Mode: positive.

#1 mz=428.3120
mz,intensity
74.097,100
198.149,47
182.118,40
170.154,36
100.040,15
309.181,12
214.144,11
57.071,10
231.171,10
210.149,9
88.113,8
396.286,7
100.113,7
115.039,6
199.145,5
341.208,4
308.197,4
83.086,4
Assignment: Ion C22H42N3O5+; neutral C22H41N3O5, RDBE 4; structure open. RT = 6.1 min.
Peak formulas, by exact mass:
m/z 396.286 C21H38N3O4+ loss of CH4O
m/z 341.208 C17H29N2O5+ loss of C5H13N
m/z 231.171 C11H23N2O3+
m/z 214.144 C11H20NO3+
m/z 210.149 C12H20NO2+
m/z 199.145 C10H19N2O2+
m/z 198.149 C11H20NO2+
m/z 182.118 C10H16NO2+
m/z 170.154 C10H20NO+
m/z 115.039 C5H7O3+
m/z 100.113 C6H14N+
m/z 100.040 C4H6NO2+
m/z 88.113 C5H14N+
m/z 74.097 C4H12N+
m/z 57.071 C4H9+

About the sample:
Source given for the study: environmental samples
MS platform: Q Exactive
Method: LC-MS/MS positive mode, Q Exactive
Material: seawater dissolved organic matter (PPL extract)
Setting: shipboard incubation experiment
Study: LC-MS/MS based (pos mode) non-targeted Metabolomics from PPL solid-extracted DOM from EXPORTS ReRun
